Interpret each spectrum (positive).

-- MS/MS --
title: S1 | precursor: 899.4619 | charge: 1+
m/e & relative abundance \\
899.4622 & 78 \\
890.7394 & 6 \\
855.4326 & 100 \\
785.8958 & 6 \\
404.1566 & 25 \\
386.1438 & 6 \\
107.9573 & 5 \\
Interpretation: Unknown. tR 3.1 min.

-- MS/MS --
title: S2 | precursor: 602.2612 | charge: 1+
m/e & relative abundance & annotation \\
459.2060 & 10 & C23H31N4O4S+ \\
361.1942 & 8 &  \\
360.1927 & 21 &  \\
340.1328 & 34 & C15H22N3O4S+ \\
263.1384 & 11 & C14H19N2O3+ \\
245.1283 & 39 & C14H17N2O2+ \\
217.1338 & 100 & C13H17N2O+ \\
167.0823 & 12 & C8H11N2O2+ \\
120.0808 & 3 &  \\
116.0706 & 35 & C5H10NO2+ \\
Interpretation: C29H40N5O7S+; most likely C29H39N5O7S as [M+H]+. No structure assigned. (p = 1.00). tR 3.1 min.
Chance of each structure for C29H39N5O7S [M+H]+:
- CSCCC(NC(=O)C1CCC(=O)N1)C(=O)N1CCCC1C(=O)NC(Cc1ccccc1)C(=O)N1CCCC1C(=O)O (in silico): 0.22
- not listed: 0.78

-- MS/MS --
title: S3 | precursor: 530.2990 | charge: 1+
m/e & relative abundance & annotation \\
530.2960 & 4 & precursor \\
376.2235 & 6 & C20H30N3O4+ \\
302.1484 & 5 &  \\
284.1394 & 3 &  \\
263.1391 & 4 &  \\
229.1547 & 100 & C11H21N2O3+ \\
217.1341 & 4 &  \\
155.0815 & 28 & C7H11N2O2+ \\
127.0865 & 28 & C6H11N2O+ \\
120.0808 & 10 & C8H10N+ \\
Interpretation: C27H40N5O6+; most likely C27H39N5O6 as [M+H]+. No structure assigned. (p = 0.97). tR 2.9 min.
Chance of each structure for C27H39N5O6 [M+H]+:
- CCC(C)C(NC(=O)C1CCCN1C(=O)C(Cc1ccccc1)NC(=O)C1CCCN1C(=O)CN)C(=O)O: 0.49
- CC(C)CC(NC(=O)C1CCCN1C(=O)C(Cc1ccccc1)NC(=O)C1CCCN1C(=O)CN)C(=O)O: 0.21
- not listed: 0.30

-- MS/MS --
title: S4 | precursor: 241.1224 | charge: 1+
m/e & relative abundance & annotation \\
241.1224 & 13 & precursor \\
223.1118 & 6 & C16H15O+ loss of H2O \\
195.1169 & 21 & C15H15+ loss of CH2O2 \\
181.1012 & 100 & C14H13+ loss of C2H4O2 \\
179.0856 & 8 & C14H11+ loss of C2H6O2 \\
167.0854 & 5 & C13H11+ loss of C3H6O2 \\
166.0779 & 12 & C13H10+• \\
165.0696 & 5 & C13H9+ loss of C3H8O2 \\
153.0699 & 5 & C12H9+ loss of C4H8O2 \\
141.0698 & 6 & C11H9+ \\
Interpretation: The ion is C16H17O2+. (p = 1.00). tR 3.9 min.

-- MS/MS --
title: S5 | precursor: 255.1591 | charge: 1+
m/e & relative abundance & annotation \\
255.1585 & 3 & precursor \\
237.1486 & 100 & C14H21O3+ loss of H2O \\
209.1537 & 65 & C13H21O2+ loss of CH2O2 \\
181.1587 & 8 & C12H21O+ loss of C2H2O3 \\
167.1068 & 5 & C10H15O2+ loss of C4H8O2 \\
153.0910 & 13 & C9H13O2+ \\
127.0755 & 3 &  \\
125.0597 & 21 & C7H9O2+ \\
111.0440 & 4 & C6H7O2+ \\
97.0649 & 6 & C6H9O+ \\
Interpretation: C14H23O4+; most likely C14H22O4 as [M+H]+. No structure assigned. (p = 0.98). tR 3.7 min.

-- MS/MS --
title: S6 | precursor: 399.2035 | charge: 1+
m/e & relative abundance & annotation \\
372.1927 & 15 & C20H26N3O4+ loss of HCN \\
275.1394 & 6 & C15H19N2O3+ \\
257.1284 & 23 & C15H17N2O2+ \\
256.1443 & 24 & C15H18N3O+ \\
229.1329 & 14 & C14H17N2O+ \\
201.1390 & 24 & C13H17N2+ \\
132.0806 & 14 & C9H10N+ \\
128.0706 & 8 & C6H10NO2+ \\
116.0706 & 78 & C5H10NO2+ \\
109.0760 & 100 & C6H9N2+ \\
Interpretation: C21H27N4O4+; most likely C21H26N4O4 as [M+H]+. No structure assigned. (p = 0.99). tR 3.4 min.
Chance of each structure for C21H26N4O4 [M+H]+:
- N#CCN1CCCC1C(=O)NC(Cc1ccccc1)C(=O)N1CCCC1C(=O)O (in silico): 0.17
- not listed: 0.83

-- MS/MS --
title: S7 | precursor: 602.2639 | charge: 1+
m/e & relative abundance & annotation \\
459.2056 & 8 & C23H31N4O4S+ \\
360.1910 & 20 &  \\
340.1327 & 36 & C15H22N3O4S+ \\
263.1386 & 7 & C14H19N2O3+ \\
257.0950 & 3 &  \\
245.1286 & 42 & C14H17N2O2+ \\
217.1337 & 100 & C13H17N2O+ \\
167.0815 & 11 & C8H11N2O2+ \\
120.0809 & 7 & C8H10N+ \\
116.0706 & 35 & C5H10NO2+ \\
Interpretation: C29H40N5O7S+; most likely C29H39N5O7S as [M+H]+. No structure assigned. (p = 1.00). tR 3.1 min.
Chance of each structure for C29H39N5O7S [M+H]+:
- CSCCC(NC(=O)C1CCC(=O)N1)C(=O)N1CCCC1C(=O)NC(Cc1ccccc1)C(=O)N1CCCC1C(=O)O (in silico): 0.22
- not listed: 0.78

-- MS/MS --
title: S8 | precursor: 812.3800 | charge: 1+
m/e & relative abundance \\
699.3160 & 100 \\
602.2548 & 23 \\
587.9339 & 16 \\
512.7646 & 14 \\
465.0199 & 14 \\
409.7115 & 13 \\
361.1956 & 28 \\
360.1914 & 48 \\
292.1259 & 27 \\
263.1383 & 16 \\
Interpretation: No annotation. tR 3.0 min.

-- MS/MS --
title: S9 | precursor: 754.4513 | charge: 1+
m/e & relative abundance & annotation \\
754.4440 & 4 & precursor \\
395.2663 & 13 & C20H35N4O4+ \\
367.2710 & 4 &  \\
360.1918 & 100 &  \\
296.1969 & 33 & C15H26N3O3+ \\
263.1389 & 63 & C14H19N2O3+ \\
197.1283 & 54 & C10H17N2O2+ \\
169.1339 & 35 & C9H17N2O+ \\
126.0551 & 4 & C6H8NO2+ \\
98.0602 & 4 &  \\
Interpretation: The ion is C39H60N7O8+. (p = 0.92). tR 3.1 min.

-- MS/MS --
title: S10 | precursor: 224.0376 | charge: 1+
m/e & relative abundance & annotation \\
224.0378 & 100 & precursor \\
178.0321 & 42 & C9H8NOS+ loss of CH2O2 \\
159.9692 & 13 &  \\
155.9748 & 4 &  \\
141.9586 & 13 & C4NO3S+ loss of C6H10 \\
131.9741 & 4 & C3H2NO3S+ loss of C7H8 \\
120.0444 & 70 & C7H6NO+ \\
113.9637 & 13 & C3NO2S+ \\
105.0007 & 4 & C3H5O2S+ \\
86.9900 & 3 & C3H3OS+ \\
Interpretation: [M+H]+ of C10H9NO3S: Dihydroaeruginoic acid, O=C(O)C1CSC(c2ccccc2O)=N1. (p = 0.93). tR 3.4 min.
Chance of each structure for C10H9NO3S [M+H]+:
- Dihydroaeruginoic acid, O=C(O)C1CSC(c2ccccc2O)=N1: 0.93
- not listed: 0.07

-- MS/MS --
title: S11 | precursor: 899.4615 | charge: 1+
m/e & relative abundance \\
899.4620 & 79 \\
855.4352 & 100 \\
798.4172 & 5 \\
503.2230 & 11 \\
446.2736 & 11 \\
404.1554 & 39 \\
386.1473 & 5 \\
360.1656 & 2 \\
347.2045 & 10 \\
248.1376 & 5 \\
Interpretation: No annotation. tR 3.0 min.

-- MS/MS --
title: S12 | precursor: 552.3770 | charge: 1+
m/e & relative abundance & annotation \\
552.3754 & 20 & precursor \\
439.2911 & 1 &  \\
342.2384 & 7 & C17H32N3O4+ \\
324.2276 & 16 & C17H30N3O3+ \\
324.1918 & 3 &  \\
229.1548 & 100 & C11H21N2O3+ \\
211.1442 & 39 & C11H19N2O2+ \\
183.1492 & 29 & C10H19N2O+ \\
98.0601 & 2 &  \\
86.0965 & 33 & C5H12N+ \\
Interpretation: C28H50N5O6+; most likely C28H49N5O6 as [M+H]+. No structure assigned. (p = 1.00). tR 3.2 min.
Chance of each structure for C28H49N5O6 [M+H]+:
- CC(C)CC(N)C(=O)N1CCCC1C(=O)NC(CC(C)C)C(=O)N1CCCC1C(=O)NC(CC(C)C)C(=O)O: 0.33
- CCC(C)C(N)C(=O)N1CCCC1C(=O)NC(C(=O)N1CCCC1C(=O)NC(C(=O)O)C(C)CC)C(C)CC (in silico): 0.10
- not listed: 0.57

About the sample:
Listed for the study as a whole: Pseudomonas, Bacillus
Instrument: Q Exactive
Medium: LB
Time: 96 hours
Data set: Pseud Bac timecourse
